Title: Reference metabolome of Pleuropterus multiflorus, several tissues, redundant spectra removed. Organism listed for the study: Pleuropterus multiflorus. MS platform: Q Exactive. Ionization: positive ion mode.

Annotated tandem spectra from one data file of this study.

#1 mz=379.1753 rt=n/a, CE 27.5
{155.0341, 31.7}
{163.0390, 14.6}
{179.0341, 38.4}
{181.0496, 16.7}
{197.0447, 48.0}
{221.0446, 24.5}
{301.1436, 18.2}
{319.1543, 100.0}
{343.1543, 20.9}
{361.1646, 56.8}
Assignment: Ion formula C20H27O7+; adduct and structure open. Confidence 0.99.
Annotated peaks: m/z 361.1646 C20H25O6+ (loss of H2O) | m/z 343.1543 C20H23O5+ (loss of 2 H2O) | m/z 319.1543 C18H23O5+ (loss of C2H4O2) | m/z 301.1436 C18H21O4+ (loss of C2H6O3) | m/z 221.0446 C11H9O5+ | m/z 197.0447 C9H9O5+ | m/z 181.0496 C9H9O4+ | m/z 179.0341 C9H7O4+ | m/z 163.0390 C9H7O3+ | m/z 155.0341 C7H7O4+

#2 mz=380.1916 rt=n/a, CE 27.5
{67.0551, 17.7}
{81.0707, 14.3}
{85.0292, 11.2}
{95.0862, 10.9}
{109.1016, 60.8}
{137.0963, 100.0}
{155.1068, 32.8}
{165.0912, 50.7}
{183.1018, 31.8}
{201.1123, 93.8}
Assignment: Ion C16H30NO9+, likely [M+NH4]+ of C16H26O9; structure open. Confidence 0.98.
Annotated peaks: m/z 201.1123 C10H17O4+ | m/z 183.1018 C10H15O3+ | m/z 165.0912 C10H13O2+ | m/z 155.1068 C9H15O2+ | m/z 137.0963 C9H13O+ | m/z 109.1016 C8H13+ | m/z 95.0862 C7H11+ | m/z 85.0292 C4H5O2+ | m/z 81.0707 C6H9+ | m/z 67.0551 C5H7+

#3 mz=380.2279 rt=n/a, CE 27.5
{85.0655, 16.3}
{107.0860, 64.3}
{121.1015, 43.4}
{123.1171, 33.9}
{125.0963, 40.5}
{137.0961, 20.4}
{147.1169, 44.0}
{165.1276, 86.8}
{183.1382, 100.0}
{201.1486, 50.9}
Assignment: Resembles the [M+NH4]+ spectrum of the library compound (CC(=O)CCC1=C(C)C(OC2OC(CO)C(O)C(O)C2O)C(O)CC1(C)C, m/z 406.2435); the precursor differs by -C2H2. That gives C17H30O8 ([M+NH4]+). Most simply C2H2 fewer, position undetermined. The scaffold is a hypothesis.
Annotated peaks: m/z 201.1486 C11H21O3+ | m/z 183.1382 C11H19O2+ | m/z 165.1276 C11H17O+ | m/z 147.1169 C11H15+ | m/z 125.0963 C8H13O+ | m/z 123.1171 C9H15+ | m/z 121.1015 C9H13+ | m/z 107.0860 C8H11+

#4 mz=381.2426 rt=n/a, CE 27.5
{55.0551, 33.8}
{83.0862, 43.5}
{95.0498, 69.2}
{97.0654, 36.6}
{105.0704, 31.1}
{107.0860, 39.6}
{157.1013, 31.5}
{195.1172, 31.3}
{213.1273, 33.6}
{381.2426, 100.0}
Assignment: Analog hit: Drospirenone | CC12CCC(=O)C=C1C1CC1C1C2CCC2(C)C1C1CC1C21CCC(=O)O1 | [M+H]+ | delta +14.0157 | +CH2. Formula C25H32O3, [M+H]+. The scaffold is a hypothesis.
Annotated peaks: m/z 381.2426 C25H33O3+ (precursor) | m/z 195.1172 C15H15+ | m/z 157.1013 C12H13+ | m/z 107.0860 C8H11+ | m/z 105.0704 C8H9+ | m/z 97.0654 C6H9O+ | m/z 95.0498 C6H7O+ | m/z 83.0862 C6H11+ | m/z 55.0551 C4H7+

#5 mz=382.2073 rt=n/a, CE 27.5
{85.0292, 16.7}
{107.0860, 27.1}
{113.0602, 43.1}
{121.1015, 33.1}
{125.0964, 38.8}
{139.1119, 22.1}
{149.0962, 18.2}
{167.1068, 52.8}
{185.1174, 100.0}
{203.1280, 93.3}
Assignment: Ion C16H32NO9+, likely [M+NH4]+ of C16H28O9; structure open. Confidence 0.97.
Annotated peaks: m/z 203.1280 C10H19O4+ | m/z 185.1174 C10H17O3+ | m/z 167.1068 C10H15O2+ | m/z 149.0962 C10H13O+ | m/z 139.1119 C9H15O+ | m/z 125.0964 C8H13O+ | m/z 121.1015 C9H13+ | m/z 113.0602 C6H9O2+ | m/z 107.0860 C8H11+ | m/z 85.0292 C4H5O2+

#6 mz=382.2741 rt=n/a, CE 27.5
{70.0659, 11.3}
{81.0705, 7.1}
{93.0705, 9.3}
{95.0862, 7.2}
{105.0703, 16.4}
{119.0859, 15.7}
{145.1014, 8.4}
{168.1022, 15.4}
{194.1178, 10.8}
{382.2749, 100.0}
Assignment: Ion formula C25H36NO2+; adduct and structure open. Confidence 0.93.
Annotated peaks: m/z 382.2749 C25H36NO2+ (precursor) | m/z 194.1178 C11H16NO2+ | m/z 168.1022 C9H14NO2+ | m/z 145.1014 C11H13+ | m/z 119.0859 C9H11+ | m/z 105.0703 C8H9+ | m/z 95.0862 C7H11+ | m/z 93.0705 C7H9+ | m/z 81.0705 C6H9+ | m/z 70.0659 C4H8N+

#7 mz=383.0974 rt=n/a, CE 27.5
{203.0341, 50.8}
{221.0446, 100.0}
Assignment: Ion formula C17H19O10+; adduct and structure open. Confidence 0.99.
Annotated peaks: m/z 221.0446 C11H9O5+ | m/z 203.0341 C11H7O4+

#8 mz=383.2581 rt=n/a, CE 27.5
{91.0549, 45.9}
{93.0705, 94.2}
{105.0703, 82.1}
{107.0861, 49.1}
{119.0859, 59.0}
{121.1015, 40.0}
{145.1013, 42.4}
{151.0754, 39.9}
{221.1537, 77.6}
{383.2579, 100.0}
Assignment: Ion C25H35O3+, likely [M+H]+ of C25H34O3; structure open. Class: Prenol lipids. Confidence 0.74.
Chance of each structure for C25H34O3 [M+H]+: 5,6-epoxy-3-hydroxy-5,6-dihydro-12'-apo-beta-caroten-12'-al, CC(C=O)=CC=CC=C(C)C=CC=C(C)C=CC12OC1(C)CC(O)CC2(C)C 25% | CC(C=O)=CC=CC=C(C)C=CC=C(C)C=C=C1C(C)(C)CC(O)CC1(C)O 4% | CC(C=CC=C(C)C=CC1=C(C)C(=O)C(O)CC1(C)C)=CC=CC=C(C)CO (in silico) 3% | other 68%
Annotated peaks: m/z 383.2579 C25H35O3+ (precursor) | m/z 221.1537 C14H21O2+ | m/z 151.0754 C9H11O2+ | m/z 145.1013 C11H13+ | m/z 121.1015 C9H13+ | m/z 119.0859 C9H11+ | m/z 107.0861 C8H11+ | m/z 105.0703 C8H9+ | m/z 93.0705 C7H9+ | m/z 91.0549 C7H7+

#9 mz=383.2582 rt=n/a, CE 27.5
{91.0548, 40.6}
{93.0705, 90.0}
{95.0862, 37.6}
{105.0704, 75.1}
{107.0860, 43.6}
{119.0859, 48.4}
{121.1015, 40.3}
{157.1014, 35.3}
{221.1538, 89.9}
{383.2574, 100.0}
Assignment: Ion C25H35O3+, likely [M+H]+ of C25H34O3; structure open. Class: Prenol lipids. Confidence 0.74.
Chance of each structure for C25H34O3 [M+H]+: 5,6-epoxy-3-hydroxy-5,6-dihydro-12'-apo-beta-caroten-12'-al, CC(C=O)=CC=CC=C(C)C=CC=C(C)C=CC12OC1(C)CC(O)CC2(C)C 25% | CC(C=O)=CC=CC=C(C)C=CC=C(C)C=C=C1C(C)(C)CC(O)CC1(C)O 4% | CC(C=CC=C(C)C=CC1=C(C)C(=O)C(O)CC1(C)C)=CC=CC=C(C)CO (in silico) 3% | other 68%
Annotated peaks: m/z 383.2574 C25H35O3+ (precursor) | m/z 221.1538 C14H21O2+ | m/z 157.1014 C12H13+ | m/z 121.1015 C9H13+ | m/z 119.0859 C9H11+ | m/z 107.0860 C8H11+ | m/z 105.0704 C8H9+ | m/z 95.0862 C7H11+ | m/z 93.0705 C7H9+ | m/z 91.0548 C7H7+

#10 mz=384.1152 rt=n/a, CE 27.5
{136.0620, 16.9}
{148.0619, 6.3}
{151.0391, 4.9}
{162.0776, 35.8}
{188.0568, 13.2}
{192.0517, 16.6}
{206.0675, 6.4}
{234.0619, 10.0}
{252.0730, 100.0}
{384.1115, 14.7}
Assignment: [M+H]+ of S-N6-succinyladenosine (C14H17N5O8); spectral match. c1nc2c(NC(CC(=O)O)C(=O)O)ncnc2n1C1OC(CO)C(O)C1O. Belongs to Purine nucleosides.
Annotated peaks: m/z 384.1115 C14H18N5O8+ (precursor) | m/z 252.0730 C9H10N5O4+ (*n1cnc2c(NC(CC(=O)O)C(=O)O)ncnc21) | m/z 206.0675 C8H8N5O2+ | m/z 192.0517 C7H6N5O2+ | m/z 188.0568 C8H6N5O+ | m/z 162.0776 C7H8N5+ | m/z 148.0619 C6H6N5+ | m/z 136.0620 C5H6N5+ protonated adenine

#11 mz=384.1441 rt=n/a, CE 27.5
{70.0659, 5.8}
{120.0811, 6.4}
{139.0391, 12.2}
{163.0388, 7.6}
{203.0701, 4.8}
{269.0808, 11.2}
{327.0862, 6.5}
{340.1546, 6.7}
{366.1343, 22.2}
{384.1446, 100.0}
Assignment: Ion formula C21H22NO6+; adduct and structure open. Confidence 0.96.
Annotated peaks: m/z 384.1446 C21H22NO6+ (precursor) | m/z 366.1343 C21H20NO5+ (loss of H2O) | m/z 340.1546 C20H22NO4+ (loss of CO2) | m/z 327.0862 C18H15O6+ (loss of C3H7N) | m/z 269.0808 C16H13O4+ | m/z 203.0701 C12H11O3+ | m/z 163.0388 C9H7O3+ | m/z 139.0391 C7H7O3+ | m/z 120.0811 C8H10N+ | m/z 70.0659 C4H8N+

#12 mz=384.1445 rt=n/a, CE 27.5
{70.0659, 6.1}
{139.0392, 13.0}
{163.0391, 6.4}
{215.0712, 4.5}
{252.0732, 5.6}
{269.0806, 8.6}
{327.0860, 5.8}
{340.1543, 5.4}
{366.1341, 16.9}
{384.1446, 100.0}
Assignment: Ion formula C21H22NO6+; adduct and structure open. Confidence 0.96.
Annotated peaks: m/z 384.1446 C21H22NO6+ (precursor) | m/z 366.1341 C21H20NO5+ (loss of H2O) | m/z 340.1543 C20H22NO4+ (loss of CO2) | m/z 327.0860 C18H15O6+ (loss of C3H7N) | m/z 269.0806 C16H13O4+ | m/z 215.0712 C13H11O3+ | m/z 163.0391 C9H7O3+ | m/z 139.0392 C7H7O3+ | m/z 70.0659 C4H8N+

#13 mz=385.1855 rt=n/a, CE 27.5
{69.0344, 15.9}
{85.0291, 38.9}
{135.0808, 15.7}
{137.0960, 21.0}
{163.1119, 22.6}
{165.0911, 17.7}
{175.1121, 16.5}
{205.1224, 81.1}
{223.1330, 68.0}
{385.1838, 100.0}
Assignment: Unknown.

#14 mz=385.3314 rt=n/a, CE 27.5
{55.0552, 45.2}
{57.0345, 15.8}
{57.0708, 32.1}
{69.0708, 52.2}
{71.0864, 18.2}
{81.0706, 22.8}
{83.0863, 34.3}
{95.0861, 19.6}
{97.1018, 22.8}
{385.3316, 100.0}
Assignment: Ion C23H45O4+, likely [M+H]+ of C23H44O4; structure open. Confidence 0.95.
Annotated peaks: m/z 385.3316 C23H45O4+ (precursor) | m/z 97.1018 C7H13+ | m/z 95.0861 C7H11+ | m/z 83.0863 C6H11+ | m/z 81.0706 C6H9+ | m/z 71.0864 C5H11+ | m/z 69.0708 C5H9+ | m/z 57.0708 C4H9+ | m/z 57.0345 C3H5O+ | m/z 55.0552 C4H7+

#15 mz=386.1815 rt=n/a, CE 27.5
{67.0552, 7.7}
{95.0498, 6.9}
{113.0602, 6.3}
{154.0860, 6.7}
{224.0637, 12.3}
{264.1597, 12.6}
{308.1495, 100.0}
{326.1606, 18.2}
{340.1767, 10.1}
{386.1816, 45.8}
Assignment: Best ion formula, uncertain: C18H28NO8+. Confidence 0.83.
Annotated peaks: m/z 386.1816 C18H28NO8+ (precursor) | m/z 340.1767 C17H26NO6+ (loss of CH2O2) | m/z 326.1606 C16H24NO6+ (loss of C2H4O2) | m/z 308.1495 C16H22NO5+ (loss of C2H6O3) | m/z 264.1597 C15H22NO3+ | m/z 154.0860 C8H12NO2+ | m/z 113.0602 C6H9O2+ | m/z 95.0498 C6H7O+ | m/z 67.0552 C5H7+

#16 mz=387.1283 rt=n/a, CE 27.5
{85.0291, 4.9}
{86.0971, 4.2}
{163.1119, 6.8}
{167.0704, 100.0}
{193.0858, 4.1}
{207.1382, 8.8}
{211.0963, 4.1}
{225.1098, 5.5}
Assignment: Ion formula C17H23O10+; adduct and structure open. Confidence 0.98.
Annotated peaks: m/z 211.0963 C11H15O4+ | m/z 207.1382 C13H19O2+ | m/z 193.0858 C11H13O3+ | m/z 167.0704 C9H11O3+ | m/z 163.1119 C11H15O+ | m/z 85.0291 C4H5O2+

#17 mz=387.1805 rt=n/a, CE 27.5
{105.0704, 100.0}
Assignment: Ion formula C22H27O6+; adduct and structure open. Confidence 0.99.
Annotated peaks: m/z 105.0704 C8H9+

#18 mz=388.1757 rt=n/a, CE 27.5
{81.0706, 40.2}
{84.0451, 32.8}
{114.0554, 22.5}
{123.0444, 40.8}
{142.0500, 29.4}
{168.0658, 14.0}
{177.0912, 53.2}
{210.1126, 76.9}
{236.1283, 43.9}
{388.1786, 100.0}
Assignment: Unassigned.

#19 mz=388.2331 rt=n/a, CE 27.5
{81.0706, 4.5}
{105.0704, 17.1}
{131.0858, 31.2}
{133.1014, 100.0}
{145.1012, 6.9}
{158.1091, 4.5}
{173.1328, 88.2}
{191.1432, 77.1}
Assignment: Ion C19H34NO7+, likely [M+NH4]+ of C19H30O7; structure open. Confidence 0.98.
Chance of each structure for C19H30O7 [M+NH4]+: CC(=O)C=CC1C(C)=CC(OC2OC(CO)C(O)C(O)C2O)CC1(C)C 16% | other 84%
Annotated peaks: m/z 191.1432 C13H19O+ | m/z 173.1328 C13H17+ | m/z 145.1012 C11H13+ | m/z 133.1014 C10H13+ | m/z 131.0858 C10H11+ | m/z 105.0704 C8H9+ | m/z 81.0706 C6H9+

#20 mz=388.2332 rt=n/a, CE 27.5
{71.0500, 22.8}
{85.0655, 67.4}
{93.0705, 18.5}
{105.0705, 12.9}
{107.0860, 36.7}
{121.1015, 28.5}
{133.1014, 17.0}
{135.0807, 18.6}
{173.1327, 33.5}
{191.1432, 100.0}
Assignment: Ion C19H34NO7+, likely [M+NH4]+ of C19H30O7; structure open. Confidence 0.97.
Chance of each structure for C19H30O7 [M+NH4]+: CC(=O)C=CC1C(C)=CC(OC2OC(CO)C(O)C(O)C2O)CC1(C)C 16% | other 84%
Annotated peaks: m/z 191.1432 C13H19O+ | m/z 173.1327 C13H17+ | m/z 135.0807 C9H11O+ | m/z 133.1014 C10H13+ | m/z 121.1015 C9H13+ | m/z 107.0860 C8H11+ | m/z 105.0705 C8H9+ | m/z 93.0705 C7H9+ | m/z 85.0655 C5H9O+ | m/z 71.0500 C4H7O+

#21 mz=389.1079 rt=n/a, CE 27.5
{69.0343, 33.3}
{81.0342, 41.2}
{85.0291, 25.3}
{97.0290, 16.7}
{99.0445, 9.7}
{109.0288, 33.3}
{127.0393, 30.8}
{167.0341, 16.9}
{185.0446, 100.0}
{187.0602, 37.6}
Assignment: Ion C16H21O11+, likely [M+H]+ of C16H20O11; structure open. Confidence 0.98.
Annotated peaks: m/z 187.0602 C8H11O5+ | m/z 185.0446 C8H9O5+ | m/z 167.0341 C8H7O4+ | m/z 127.0393 C6H7O3+ | m/z 109.0288 C6H5O2+ | m/z 99.0445 C5H7O2+ | m/z 97.0290 C5H5O2+ | m/z 85.0291 C4H5O2+ | m/z 81.0342 C5H5O+ | m/z 69.0343 C4H5O+

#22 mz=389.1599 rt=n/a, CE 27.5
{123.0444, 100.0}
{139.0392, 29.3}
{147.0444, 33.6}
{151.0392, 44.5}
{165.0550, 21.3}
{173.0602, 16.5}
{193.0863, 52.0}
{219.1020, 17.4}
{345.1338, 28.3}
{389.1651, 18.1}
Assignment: Ion formula C21H25O7+; adduct and structure open. Confidence 0.98.
Annotated peaks: m/z 345.1338 C19H21O6+ (loss of C2H4O) | m/z 219.1020 C13H15O3+ | m/z 193.0863 C11H13O3+ | m/z 173.0602 C11H9O2+ | m/z 165.0550 C9H9O3+ | m/z 151.0392 C8H7O3+ | m/z 147.0444 C9H7O2+ | m/z 139.0392 C7H7O3+ | m/z 123.0444 C7H7O2+

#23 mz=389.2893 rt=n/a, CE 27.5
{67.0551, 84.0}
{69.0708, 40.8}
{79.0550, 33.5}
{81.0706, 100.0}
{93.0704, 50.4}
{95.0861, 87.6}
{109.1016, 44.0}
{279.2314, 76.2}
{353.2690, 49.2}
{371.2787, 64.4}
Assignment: Ion C21H41O6+, likely [M+H]+ of C21H40O6; structure open. Class: Fatty Acyls. Confidence 0.97.
Annotated peaks: m/z 371.2787 C21H39O5+ (loss of H2O) | m/z 353.2690 C21H37O4+ (loss of 2 H2O) | m/z 279.2314 C18H31O2+ | m/z 109.1016 C8H13+ | m/z 95.0861 C7H11+ | m/z 93.0704 C7H9+ | m/z 81.0706 C6H9+ | m/z 79.0550 C6H7+ | m/z 69.0708 C5H9+ | m/z 67.0551 C5H7+

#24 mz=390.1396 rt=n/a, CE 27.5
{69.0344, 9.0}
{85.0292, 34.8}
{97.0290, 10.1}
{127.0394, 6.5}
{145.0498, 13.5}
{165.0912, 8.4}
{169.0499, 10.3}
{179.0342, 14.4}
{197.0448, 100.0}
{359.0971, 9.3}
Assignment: Ion C16H24NO10+, likely [M+NH4]+ of C16H20O10; structure open. Confidence 0.75.
Annotated peaks: m/z 359.0971 C15H19O10+ (loss of CH5N) | m/z 197.0448 C9H9O5+ | m/z 179.0342 C9H7O4+ | m/z 169.0499 C8H9O4+ | m/z 165.0912 C10H13O2+ | m/z 145.0498 C6H9O4+ | m/z 127.0394 C6H7O3+ | m/z 97.0290 C5H5O2+ | m/z 85.0292 C4H5O2+ | m/z 69.0344 C4H5O+

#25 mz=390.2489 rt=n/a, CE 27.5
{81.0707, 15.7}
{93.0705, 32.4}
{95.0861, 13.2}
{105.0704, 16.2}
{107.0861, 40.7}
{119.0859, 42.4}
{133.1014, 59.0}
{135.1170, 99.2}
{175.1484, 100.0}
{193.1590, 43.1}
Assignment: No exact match. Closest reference: a known compound, CC(=O)CCC1=C(C)C(OC2OC(CO)C(O)C(O)C2O)C(O)CC1(C)C ([M+NH4]+ 406.2435), shifted by -15.9949 (-O). Formula C19H32O7, [M+NH4]+. The formula is firmer than the structure.
Annotated peaks: m/z 193.1590 C13H21O+ | m/z 175.1484 C13H19+ | m/z 135.1170 C10H15+ | m/z 133.1014 C10H13+ | m/z 119.0859 C9H11+ | m/z 107.0861 C8H11+ | m/z 105.0704 C8H9+ | m/z 95.0861 C7H11+ | m/z 93.0705 C7H9+ | m/z 81.0707 C6H9+

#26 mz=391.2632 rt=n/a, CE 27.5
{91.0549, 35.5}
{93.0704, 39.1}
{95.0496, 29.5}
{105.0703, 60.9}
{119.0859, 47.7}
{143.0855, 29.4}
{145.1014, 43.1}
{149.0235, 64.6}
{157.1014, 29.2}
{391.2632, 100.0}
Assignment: C24H36FO3+ fits the precursor and fragments; [M+H]+ of C24H35FO3. Structure not assigned.
Annotated peaks: m/z 391.2632 C24H36FO3+ (precursor) | m/z 157.1014 C12H13+ | m/z 149.0235 C8H5O3+ | m/z 145.1014 C11H13+ | m/z 143.0855 C11H11+

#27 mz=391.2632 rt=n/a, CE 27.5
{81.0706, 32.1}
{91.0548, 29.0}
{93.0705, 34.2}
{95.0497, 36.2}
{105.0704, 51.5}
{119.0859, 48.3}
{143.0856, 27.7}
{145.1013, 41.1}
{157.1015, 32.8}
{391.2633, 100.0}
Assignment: Best ion formula, uncertain: C27H35O2+. Confidence 0.81.
Annotated peaks: m/z 391.2633 C27H35O2+ (precursor) | m/z 157.1015 C12H13+ | m/z 145.1013 C11H13+ | m/z 143.0856 C11H11+ | m/z 119.0859 C9H11+ | m/z 105.0704 C8H9+ | m/z 95.0497 C6H7O+ | m/z 93.0705 C7H9+ | m/z 91.0548 C7H7+ | m/z 81.0706 C6H9+

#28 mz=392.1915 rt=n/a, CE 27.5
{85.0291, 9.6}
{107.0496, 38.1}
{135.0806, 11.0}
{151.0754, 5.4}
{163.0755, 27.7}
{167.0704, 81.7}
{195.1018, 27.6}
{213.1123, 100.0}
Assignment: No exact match. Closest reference: Dihydroconiferin, COc1cc(CCCO)ccc1OC1OC(CO)C(O)C(O)C1O ([M+NH4]+ 362.1809), shifted by +30.0106 (+CH2O). Likely C17H26O9, observed as [M+NH4]+. Treat the relationship as a lead only.
Annotated peaks: m/z 213.1123 C11H17O4+ | m/z 195.1018 C11H15O3+ | m/z 167.0704 C9H11O3+ | m/z 163.0755 C10H11O2+ | m/z 151.0754 C9H11O2+ | m/z 135.0806 C9H11O+ | m/z 85.0291 C4H5O2+

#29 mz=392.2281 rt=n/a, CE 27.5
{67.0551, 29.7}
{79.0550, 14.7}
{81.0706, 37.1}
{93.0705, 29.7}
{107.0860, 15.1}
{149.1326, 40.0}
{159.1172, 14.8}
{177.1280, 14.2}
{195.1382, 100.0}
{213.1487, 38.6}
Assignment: Ion C18H34NO8+, likely [M+NH4]+ of C18H30O8; structure open. Confidence 0.98.
Annotated peaks: m/z 213.1487 C12H21O3+ | m/z 195.1382 C12H19O2+ | m/z 177.1280 C12H17O+ | m/z 159.1172 C12H15+ | m/z 149.1326 C11H17+ | m/z 107.0860 C8H11+ | m/z 93.0705 C7H9+ | m/z 81.0706 C6H9+ | m/z 79.0550 C6H7+ | m/z 67.0551 C5H7+

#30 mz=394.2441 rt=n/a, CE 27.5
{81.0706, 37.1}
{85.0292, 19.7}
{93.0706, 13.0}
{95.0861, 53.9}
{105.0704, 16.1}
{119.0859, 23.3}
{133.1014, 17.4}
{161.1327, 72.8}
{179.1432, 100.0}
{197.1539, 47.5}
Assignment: Ion C18H36NO8+, likely [M+NH4]+ of C18H32O8; structure open. Confidence 0.99.
Annotated peaks: m/z 197.1539 C12H21O2+ | m/z 179.1432 C12H19O+ | m/z 161.1327 C12H17+ | m/z 133.1014 C10H13+ | m/z 119.0859 C9H11+ | m/z 105.0704 C8H9+ | m/z 95.0861 C7H11+ | m/z 93.0706 C7H9+ | m/z 85.0292 C4H5O2+ | m/z 81.0706 C6H9+
